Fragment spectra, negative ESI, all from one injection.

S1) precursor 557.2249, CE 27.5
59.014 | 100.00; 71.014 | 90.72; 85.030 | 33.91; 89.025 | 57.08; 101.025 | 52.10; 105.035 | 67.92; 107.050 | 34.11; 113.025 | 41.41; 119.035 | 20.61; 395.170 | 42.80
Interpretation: Likely formula C26H38O13 ([M-H]-, ion C26H37O13-). Estimated probability 0.96.
Peaks:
m/z 59.014 C2H3O2-
m/z 71.014 C3H3O2-
m/z 85.030 C4H5O2-
m/z 89.025 C3H5O3-
m/z 101.025 C4H5O3-
m/z 105.035 C7H5O-
m/z 107.050 C7H7O-
m/z 113.025 C5H5O3-
m/z 119.035 C4H7O4-

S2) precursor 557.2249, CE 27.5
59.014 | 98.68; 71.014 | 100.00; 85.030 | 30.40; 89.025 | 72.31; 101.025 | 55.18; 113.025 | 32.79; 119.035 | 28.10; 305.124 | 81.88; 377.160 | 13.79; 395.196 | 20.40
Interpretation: Ion formula C26H37O13-; adduct and structure open. Estimated probability 0.99.
Peaks:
m/z 59.014 C2H3O2-
m/z 71.014 C3H3O2-
m/z 85.030 C4H5O2-
m/z 89.025 C3H5O3-
m/z 101.025 C4H5O3-
m/z 113.025 C5H5O3-
m/z 119.035 C4H7O4-
m/z 305.124 C13H21O8-
m/z 377.160 C20H25O7-

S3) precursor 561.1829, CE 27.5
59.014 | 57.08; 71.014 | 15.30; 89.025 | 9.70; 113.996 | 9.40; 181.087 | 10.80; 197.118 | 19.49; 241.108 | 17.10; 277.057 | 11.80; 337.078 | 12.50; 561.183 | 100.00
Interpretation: Ion formula C24H33O15-; adduct and structure open. Estimated probability 0.99.
Peaks:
m/z 59.014 C2H3O2-
m/z 71.014 C3H3O2-
m/z 89.025 C3H5O3-
m/z 113.996 C4H2O4-•
m/z 181.087 C10H13O3-
m/z 197.118 C11H17O3-
m/z 241.108 C12H17O5-
m/z 277.057 C10H13O9-
m/z 337.078 C12H17O11-
m/z 561.183 precursor

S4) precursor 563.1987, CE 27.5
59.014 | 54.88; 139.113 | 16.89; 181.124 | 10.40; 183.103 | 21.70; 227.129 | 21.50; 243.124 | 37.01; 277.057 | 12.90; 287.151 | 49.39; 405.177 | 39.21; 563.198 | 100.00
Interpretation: Tentative composition C24H35O15-. Estimated probability 0.65.
Peaks:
m/z 59.014 C2H3O2-
m/z 139.113 C9H15O-
m/z 181.124 C11H17O2-
m/z 183.103 C10H15O3-
m/z 227.129 C12H19O4-
m/z 243.124 C12H19O5-
m/z 277.057 C10H13O9-
m/z 287.151 C14H23O6-
m/z 405.177 C18H29O10-
m/z 563.198 precursor

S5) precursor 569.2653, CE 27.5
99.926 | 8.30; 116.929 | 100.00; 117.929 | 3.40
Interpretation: No annotation.

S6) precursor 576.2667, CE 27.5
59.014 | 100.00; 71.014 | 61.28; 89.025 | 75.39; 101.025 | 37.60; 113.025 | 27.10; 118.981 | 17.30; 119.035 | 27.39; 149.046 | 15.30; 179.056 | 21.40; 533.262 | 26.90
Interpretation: Tentative composition C26H42NO13-. Estimated probability 0.81.
Peaks:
m/z 59.014 C2H3O2-
m/z 71.014 C3H3O2-
m/z 89.025 C3H5O3-
m/z 101.025 C4H5O3-
m/z 113.025 C5H5O3-
m/z 119.035 C4H7O4-
m/z 149.046 C5H9O5-
m/z 179.056 C6H11O6-
m/z 533.262 C25H41O12- (loss of HNCO)

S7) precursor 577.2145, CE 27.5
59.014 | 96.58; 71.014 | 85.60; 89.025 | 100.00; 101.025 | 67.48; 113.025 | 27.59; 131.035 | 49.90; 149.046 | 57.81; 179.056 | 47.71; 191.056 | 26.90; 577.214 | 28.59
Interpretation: Ion formula C25H37O15-; adduct and structure open. Estimated probability 0.99.
Peaks:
m/z 59.014 C2H3O2-
m/z 71.014 C3H3O2-
m/z 89.025 C3H5O3-
m/z 101.025 C4H5O3-
m/z 113.025 C5H5O3-
m/z 131.035 C5H7O4-
m/z 149.046 C5H9O5-
m/z 179.056 C6H11O6-
m/z 191.056 C7H11O6-
m/z 577.214 precursor

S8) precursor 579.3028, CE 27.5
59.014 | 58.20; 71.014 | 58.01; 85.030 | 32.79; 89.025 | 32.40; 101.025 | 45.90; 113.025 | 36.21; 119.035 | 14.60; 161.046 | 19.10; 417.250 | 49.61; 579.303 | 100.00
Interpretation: Ion formula C27H47O13-; adduct and structure open. Estimated probability 1.00.
Peaks:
m/z 59.014 C2H3O2-
m/z 71.014 C3H3O2-
m/z 85.030 C4H5O2-
m/z 89.025 C3H5O3-
m/z 101.025 C4H5O3-
m/z 113.025 C5H5O3-
m/z 119.035 C4H7O4-
m/z 161.046 C6H9O5-
m/z 417.250 C21H37O8-
m/z 579.303 precursor

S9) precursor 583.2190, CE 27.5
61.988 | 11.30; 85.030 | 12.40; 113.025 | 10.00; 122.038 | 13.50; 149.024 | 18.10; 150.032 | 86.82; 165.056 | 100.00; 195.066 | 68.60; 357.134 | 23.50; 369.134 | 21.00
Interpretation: Ion formula C31H35O11-; adduct and structure open. Estimated probability 1.00.
Peaks:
m/z 85.030 C4H5O2-
m/z 113.025 C5H5O3-
m/z 122.038 C7H6O2-•
m/z 149.024 C8H5O3-
m/z 150.032 C8H6O3-•
m/z 165.056 C9H9O3-
m/z 195.066 C10H11O4-
m/z 357.134 C20H21O6-
m/z 369.134 C21H21O6-

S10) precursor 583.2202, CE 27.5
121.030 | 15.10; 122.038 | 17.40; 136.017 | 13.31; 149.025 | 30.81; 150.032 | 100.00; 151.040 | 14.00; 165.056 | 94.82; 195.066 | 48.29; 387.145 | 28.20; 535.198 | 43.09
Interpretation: Ion formula C31H35O11-; adduct and structure open. Class: Furanoid lignans. Estimated probability 0.99.
Peaks:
m/z 121.030 C7H5O2-
m/z 122.038 C7H6O2-•
m/z 136.017 C7H4O3-•
m/z 149.025 C8H5O3-
m/z 150.032 C8H6O3-•
m/z 151.040 C8H7O3-
m/z 165.056 C9H9O3-
m/z 195.066 C10H11O4-
m/z 387.145 C21H23O7-
m/z 535.198 C30H31O9- (loss of CH4O2)

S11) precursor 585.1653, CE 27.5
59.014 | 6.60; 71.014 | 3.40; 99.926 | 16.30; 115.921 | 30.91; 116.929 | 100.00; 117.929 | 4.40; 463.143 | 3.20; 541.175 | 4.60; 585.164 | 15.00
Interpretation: No annotation.

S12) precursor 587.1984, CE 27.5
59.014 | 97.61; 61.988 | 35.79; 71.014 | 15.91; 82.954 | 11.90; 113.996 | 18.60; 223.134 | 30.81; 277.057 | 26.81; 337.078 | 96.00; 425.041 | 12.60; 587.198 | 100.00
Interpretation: Ion formula C26H35O15-; adduct and structure open. Estimated probability 0.95.
Peaks:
m/z 59.014 C2H3O2-
m/z 71.014 C3H3O2-
m/z 113.996 C4H2O4-•
m/z 223.134 C13H19O3-
m/z 277.057 C10H13O9-
m/z 337.078 C12H17O11-
m/z 587.198 precursor

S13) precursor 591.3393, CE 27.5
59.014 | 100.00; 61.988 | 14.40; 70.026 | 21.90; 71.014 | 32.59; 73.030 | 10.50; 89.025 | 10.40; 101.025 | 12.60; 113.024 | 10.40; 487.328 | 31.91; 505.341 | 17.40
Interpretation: Ion formula C29H51O12-; adduct and structure open. Estimated probability 0.95.
Peaks:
m/z 59.014 C2H3O2-
m/z 71.014 C3H3O2-
m/z 73.030 C3H5O2-
m/z 89.025 C3H5O3-
m/z 101.025 C4H5O3-
m/z 113.024 C5H5O3-
m/z 487.328 C26H47O8-
m/z 505.341 C26H49O9- (loss of C3H2O3)

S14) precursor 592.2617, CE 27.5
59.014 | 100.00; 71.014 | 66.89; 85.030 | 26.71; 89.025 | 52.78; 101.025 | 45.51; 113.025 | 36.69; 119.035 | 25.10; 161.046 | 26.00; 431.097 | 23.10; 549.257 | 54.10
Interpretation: Formula only (level 4): ion C26H42NO14-; adduct uncertain.
Peaks:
m/z 59.014 C2H3O2-
m/z 71.014 C3H3O2-
m/z 85.030 C4H5O2-
m/z 89.025 C3H5O3-
m/z 101.025 C4H5O3-
m/z 113.025 C5H5O3-
m/z 119.035 C4H7O4-
m/z 161.046 C6H9O5-
m/z 549.257 C25H41O13- (loss of HNCO)

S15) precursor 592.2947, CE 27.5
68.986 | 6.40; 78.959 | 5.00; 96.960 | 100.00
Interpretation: Not annotated.

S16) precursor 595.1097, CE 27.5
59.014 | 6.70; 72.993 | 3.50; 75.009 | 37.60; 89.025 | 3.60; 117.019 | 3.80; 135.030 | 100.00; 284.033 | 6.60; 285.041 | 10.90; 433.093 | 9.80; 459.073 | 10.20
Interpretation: Likely formula C29H24O14 ([M-H]-, ion C29H23O14-). Estimated probability 0.71.
Peaks:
m/z 59.014 C2H3O2-
m/z 75.009 C2H3O3-
m/z 135.030 C4H7O5-
m/z 285.041 C15H9O6-
m/z 433.093 C24H17O8-
m/z 459.073 C25H15O9-

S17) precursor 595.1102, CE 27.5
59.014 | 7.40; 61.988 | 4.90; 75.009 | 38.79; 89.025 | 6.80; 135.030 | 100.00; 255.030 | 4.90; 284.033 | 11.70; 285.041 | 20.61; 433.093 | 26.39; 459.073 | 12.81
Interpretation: Likely formula C29H24O14 ([M-H]-, ion C29H23O14-). Estimated probability 0.71.
Peaks:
m/z 59.014 C2H3O2-
m/z 75.009 C2H3O3-
m/z 89.025 C3H5O3-
m/z 135.030 C4H7O5-
m/z 284.033 C15H8O6-•
m/z 285.041 C15H9O6-
m/z 433.093 C24H17O8-
m/z 459.073 C25H15O9-

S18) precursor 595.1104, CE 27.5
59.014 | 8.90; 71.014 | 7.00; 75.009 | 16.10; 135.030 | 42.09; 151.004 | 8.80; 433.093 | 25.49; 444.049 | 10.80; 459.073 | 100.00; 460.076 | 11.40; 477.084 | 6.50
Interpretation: Ion formula C29H23O14-; adduct and structure open. Estimated probability 0.91.
Peaks:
m/z 59.014 C2H3O2-
m/z 71.014 C3H3O2-
m/z 75.009 C2H3O3-
m/z 135.030 C4H7O5-
m/z 433.093 C24H17O8-
m/z 459.073 C25H15O9-
m/z 477.084 C25H17O10-

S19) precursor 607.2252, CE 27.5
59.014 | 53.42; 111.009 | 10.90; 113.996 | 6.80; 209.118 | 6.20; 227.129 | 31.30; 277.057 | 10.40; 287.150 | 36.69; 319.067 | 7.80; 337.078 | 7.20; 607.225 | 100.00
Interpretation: Tentative composition C26H39O16-. Estimated probability 0.72.
Peaks:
m/z 59.014 C2H3O2-
m/z 111.009 C5H3O3-
m/z 113.996 C4H2O4-•
m/z 209.118 C12H17O3-
m/z 227.129 C12H19O4-
m/z 277.057 C10H13O9-
m/z 287.150 C14H23O6-
m/z 319.067 C12H15O10-
m/z 337.078 C12H17O11-
m/z 607.225 precursor

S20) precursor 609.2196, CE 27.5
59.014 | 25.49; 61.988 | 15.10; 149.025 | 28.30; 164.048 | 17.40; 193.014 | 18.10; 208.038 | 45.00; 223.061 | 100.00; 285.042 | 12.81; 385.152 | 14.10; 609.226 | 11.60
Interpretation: Tentative composition C29H37O14-. Estimated probability 0.83.
Peaks:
m/z 59.014 C2H3O2-
m/z 149.025 C8H5O3-
m/z 164.048 C9H8O3-•
m/z 193.014 C9H5O5-
m/z 208.038 C10H8O5-•
m/z 223.061 C11H11O5-
m/z 285.042 C15H9O6-
m/z 385.152 C18H25O9-
m/z 609.226 precursor

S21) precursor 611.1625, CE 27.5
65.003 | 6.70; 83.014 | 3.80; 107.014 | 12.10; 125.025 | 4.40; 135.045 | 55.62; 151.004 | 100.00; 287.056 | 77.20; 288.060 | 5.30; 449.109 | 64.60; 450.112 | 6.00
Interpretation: Likely formula C27H32O16 ([M-H]-, ion C27H31O16-). Class: Flavonoids. Estimated probability 0.99.
Peaks:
m/z 65.003 C4HO-
m/z 125.025 C6H5O3-
m/z 135.045 C8H7O2-
m/z 287.056 C15H11O6-
m/z 449.109 C21H21O11-
Possible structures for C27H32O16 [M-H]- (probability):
eriodictoyl-7-O-sophoroside, O=C1CC(c2ccc(O)c(O)c2)Oc2cc(OC3OC(CO)C(O)C(O)C3OC3OC(CO)C(O)C(O)C3O)cc(O)c21 5%
O=C1CC(c2ccc(O)c(OC3OC(CO)C(O)C(O)C3O)c2)Oc2cc(OC3OC(CO)C(O)C(O)C3O)cc(O)c21 (in silico) 5%
O=C1CC(c2ccc(OC3OC(CO)C(O)C(O)C3O)c(O)c2)Oc2cc(OC3OC(CO)C(O)C(O)C3O)cc(O)c21 4%
none of these 86%

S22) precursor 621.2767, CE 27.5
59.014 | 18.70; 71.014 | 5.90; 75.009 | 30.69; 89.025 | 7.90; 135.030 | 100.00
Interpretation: Tentative composition C28H45O15-. Estimated probability 0.81.
Peaks:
m/z 59.014 C2H3O2-
m/z 71.014 C3H3O2-
m/z 75.009 C2H3O3-
m/z 89.025 C3H5O3-
m/z 135.030 C4H7O5-

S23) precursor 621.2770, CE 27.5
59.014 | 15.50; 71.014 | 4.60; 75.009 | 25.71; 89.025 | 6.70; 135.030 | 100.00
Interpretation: Tentative composition C28H45O15-. Estimated probability 0.81.
Peaks:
m/z 59.014 C2H3O2-
m/z 71.014 C3H3O2-
m/z 75.009 C2H3O3-
m/z 89.025 C3H5O3-
m/z 135.030 C4H7O5-

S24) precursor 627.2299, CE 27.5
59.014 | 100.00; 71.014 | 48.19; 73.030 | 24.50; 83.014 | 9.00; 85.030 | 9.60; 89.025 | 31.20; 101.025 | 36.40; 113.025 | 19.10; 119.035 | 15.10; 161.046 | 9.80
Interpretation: Ion formula C29H39O15-; adduct and structure open. Estimated probability 0.98.
Peaks:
m/z 59.014 C2H3O2-
m/z 71.014 C3H3O2-
m/z 73.030 C3H5O2-
m/z 83.014 C4H3O2-
m/z 85.030 C4H5O2-
m/z 89.025 C3H5O3-
m/z 101.025 C4H5O3-
m/z 113.025 C5H5O3-
m/z 119.035 C4H7O4-
m/z 161.046 C6H9O5-

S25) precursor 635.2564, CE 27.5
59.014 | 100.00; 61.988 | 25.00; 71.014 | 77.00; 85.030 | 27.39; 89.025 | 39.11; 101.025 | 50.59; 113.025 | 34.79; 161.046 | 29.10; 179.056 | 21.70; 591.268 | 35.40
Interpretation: Ion formula C28H43O16-; adduct and structure open. Estimated probability 0.98.
Peaks:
m/z 59.014 C2H3O2-
m/z 71.014 C3H3O2-
m/z 85.030 C4H5O2-
m/z 89.025 C3H5O3-
m/z 101.025 C4H5O3-
m/z 113.025 C5H5O3-
m/z 161.046 C6H9O5-
m/z 179.056 C6H11O6-
m/z 591.268 C27H43O14- (loss of CO2)

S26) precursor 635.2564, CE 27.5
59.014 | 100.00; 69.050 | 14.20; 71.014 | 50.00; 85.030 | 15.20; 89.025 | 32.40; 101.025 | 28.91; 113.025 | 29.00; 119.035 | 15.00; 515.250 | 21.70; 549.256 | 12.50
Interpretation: Ion formula C28H43O16-; adduct and structure open. Estimated probability 0.98.
Peaks:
m/z 59.014 C2H3O2-
m/z 71.014 C3H3O2-
m/z 85.030 C4H5O2-
m/z 89.025 C3H5O3-
m/z 101.025 C4H5O3-
m/z 113.025 C5H5O3-
m/z 119.035 C4H7O4-
m/z 515.250 C25H39O11-
m/z 549.256 C25H41O13- (loss of C3H2O3)

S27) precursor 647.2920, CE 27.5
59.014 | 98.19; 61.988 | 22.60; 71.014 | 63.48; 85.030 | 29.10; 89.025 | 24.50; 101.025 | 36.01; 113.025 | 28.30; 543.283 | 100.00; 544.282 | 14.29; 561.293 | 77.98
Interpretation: Ion formula C30H47O15-; adduct and structure open. Estimated probability 0.95.
Peaks:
m/z 59.014 C2H3O2-
m/z 71.014 C3H3O2-
m/z 85.030 C4H5O2-
m/z 89.025 C3H5O3-
m/z 101.025 C4H5O3-
m/z 113.025 C5H5O3-
m/z 543.283 C27H43O11-
m/z 561.293 C27H45O12- (loss of C3H2O3)

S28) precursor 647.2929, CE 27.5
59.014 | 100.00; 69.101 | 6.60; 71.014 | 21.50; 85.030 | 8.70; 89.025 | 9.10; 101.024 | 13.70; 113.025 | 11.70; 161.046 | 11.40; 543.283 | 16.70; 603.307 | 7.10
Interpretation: Likely formula C30H48O15 ([M-H]-, ion C30H47O15-). Estimated probability 0.91.
Peaks:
m/z 59.014 C2H3O2-
m/z 71.014 C3H3O2-
m/z 85.030 C4H5O2-
m/z 89.025 C3H5O3-
m/z 101.024 C4H5O3-
m/z 113.025 C5H5O3-
m/z 161.046 C6H9O5-
m/z 543.283 C27H43O11-

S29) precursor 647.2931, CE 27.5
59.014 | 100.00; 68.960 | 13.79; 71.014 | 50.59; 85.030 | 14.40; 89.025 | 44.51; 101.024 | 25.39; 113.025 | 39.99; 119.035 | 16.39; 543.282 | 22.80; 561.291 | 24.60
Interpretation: Likely formula C30H48O15 ([M-H]-, ion C30H47O15-). Estimated probability 0.91.
Peaks:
m/z 59.014 C2H3O2-
m/z 71.014 C3H3O2-
m/z 85.030 C4H5O2-
m/z 89.025 C3H5O3-
m/z 101.024 C4H5O3-
m/z 113.025 C5H5O3-
m/z 119.035 C4H7O4-
m/z 543.282 C27H43O11-

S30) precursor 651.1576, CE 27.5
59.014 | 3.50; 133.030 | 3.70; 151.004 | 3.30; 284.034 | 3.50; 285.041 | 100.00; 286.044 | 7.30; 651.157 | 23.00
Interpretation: Likely formula C29H32O17 ([M-H]-, ion C29H31O17-). Estimated probability 0.99.
Peaks:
m/z 285.041 C15H9O6-
m/z 651.157 precursor

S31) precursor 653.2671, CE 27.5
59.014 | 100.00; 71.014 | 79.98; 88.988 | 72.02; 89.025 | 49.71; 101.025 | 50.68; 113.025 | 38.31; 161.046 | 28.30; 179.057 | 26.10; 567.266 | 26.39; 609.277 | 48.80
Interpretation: Ion formula C28H45O17-; adduct and structure open. Estimated probability 0.97.
Peaks:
m/z 59.014 C2H3O2-
m/z 71.014 C3H3O2-
m/z 88.988 C2HO4-
m/z 89.025 C3H5O3-
m/z 101.025 C4H5O3-
m/z 113.025 C5H5O3-
m/z 161.046 C6H9O5-
m/z 179.057 C6H11O6-
m/z 567.266 C25H43O14- (loss of C3H2O3)
m/z 609.277 C27H45O15- (loss of CO2)

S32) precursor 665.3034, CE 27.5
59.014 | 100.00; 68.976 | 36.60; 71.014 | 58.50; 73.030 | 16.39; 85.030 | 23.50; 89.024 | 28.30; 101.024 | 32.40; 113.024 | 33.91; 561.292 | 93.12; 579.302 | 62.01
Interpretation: Likely formula C30H50O16 ([M-H]-, ion C30H49O16-). Estimated probability 0.94.
Peaks:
m/z 59.014 C2H3O2-
m/z 71.014 C3H3O2-
m/z 73.030 C3H5O2-
m/z 85.030 C4H5O2-
m/z 89.024 C3H5O3-
m/z 101.024 C4H5O3-
m/z 113.024 C5H5O3-
m/z 561.292 C27H45O12-

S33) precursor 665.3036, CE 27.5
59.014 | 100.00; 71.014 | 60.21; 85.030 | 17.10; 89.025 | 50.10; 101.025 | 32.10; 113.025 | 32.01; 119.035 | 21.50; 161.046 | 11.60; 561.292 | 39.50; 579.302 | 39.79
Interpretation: Ion formula C30H49O16-; adduct and structure open. Estimated probability 0.95.
Peaks:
m/z 59.014 C2H3O2-
m/z 71.014 C3H3O2-
m/z 85.030 C4H5O2-
m/z 89.025 C3H5O3-
m/z 101.025 C4H5O3-
m/z 113.025 C5H5O3-
m/z 119.035 C4H7O4-
m/z 161.046 C6H9O5-
m/z 561.292 C27H45O12-
m/z 579.302 C27H47O13- (loss of C3H2O3)

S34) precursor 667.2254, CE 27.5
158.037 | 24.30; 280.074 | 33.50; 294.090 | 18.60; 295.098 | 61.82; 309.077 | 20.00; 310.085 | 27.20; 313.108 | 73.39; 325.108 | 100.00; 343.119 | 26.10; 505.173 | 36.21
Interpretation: Likely formula C31H40O16 ([M-H]-, ion C31H39O16-). Class: 2-arylbenzofuran flavonoids. Estimated probability 0.99.
Peaks:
m/z 158.037 C10H6O2-•
m/z 280.074 C17H12O4-•
m/z 294.090 C18H14O4-•
m/z 295.098 C18H15O4-
m/z 309.077 C18H13O5-
m/z 310.085 C18H14O5-•
m/z 313.108 C18H17O5-
m/z 325.108 C19H17O5-
m/z 343.119 C19H19O6-
m/z 505.173 C25H29O11-

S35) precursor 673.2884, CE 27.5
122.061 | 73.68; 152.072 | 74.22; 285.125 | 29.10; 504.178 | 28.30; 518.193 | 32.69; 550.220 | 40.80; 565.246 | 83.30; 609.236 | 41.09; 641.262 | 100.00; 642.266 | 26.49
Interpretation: Likely formula C36H42N4O9 ([M-H]-, ion C36H41N4O9-). Class: Tetrapyrroles and derivatives. Estimated probability 1.00.
Peaks:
m/z 122.061 C7H8NO-
m/z 152.072 C8H10NO2-
m/z 285.125 C16H17N2O3-
m/z 504.178 C27H26N3O7-
m/z 550.220 C29H32N3O8-
m/z 609.236 C34H33N4O7- (loss of C2H8O2)
m/z 641.262 C35H37N4O8- (loss of CH4O)

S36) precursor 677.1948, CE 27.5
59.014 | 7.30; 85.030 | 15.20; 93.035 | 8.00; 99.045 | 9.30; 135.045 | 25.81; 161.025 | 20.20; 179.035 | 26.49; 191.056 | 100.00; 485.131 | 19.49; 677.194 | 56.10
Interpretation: Likely formula C28H38O19 ([M-H]-, ion C28H37O19-). Estimated probability 0.98.
Peaks:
m/z 59.014 C2H3O2-
m/z 85.030 C4H5O2-
m/z 93.035 C6H5O-
m/z 99.045 C5H7O2-
m/z 135.045 C8H7O2-
m/z 161.025 C9H5O3-
m/z 179.035 C9H7O4-
m/z 191.056 C7H11O6-
m/z 485.131 C21H25O13-
m/z 677.194 precursor

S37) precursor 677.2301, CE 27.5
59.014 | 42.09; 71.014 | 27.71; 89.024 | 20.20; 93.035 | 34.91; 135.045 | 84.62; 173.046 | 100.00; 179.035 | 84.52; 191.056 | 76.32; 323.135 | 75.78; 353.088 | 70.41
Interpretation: Precursor ion composition C29H41O18-; no structure assigned.
Peaks:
m/z 59.014 C2H3O2-
m/z 71.014 C3H3O2-
m/z 89.024 C3H5O3-
m/z 93.035 C6H5O-
m/z 135.045 C8H7O2-
m/z 173.046 C7H9O5-
m/z 179.035 C9H7O4-
m/z 191.056 C7H11O6-
m/z 323.135 C13H23O9-
m/z 353.088 C16H17O9-

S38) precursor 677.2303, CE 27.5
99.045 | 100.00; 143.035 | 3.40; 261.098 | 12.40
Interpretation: Ion formula C29H41O18-; adduct and structure open. Estimated probability 0.97.
Peaks:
m/z 99.045 C5H7O2-
m/z 261.098 C11H17O7-

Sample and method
Species named by the depositors: Platycodon grandiflorus
Acquired on: Q Exactive
Title: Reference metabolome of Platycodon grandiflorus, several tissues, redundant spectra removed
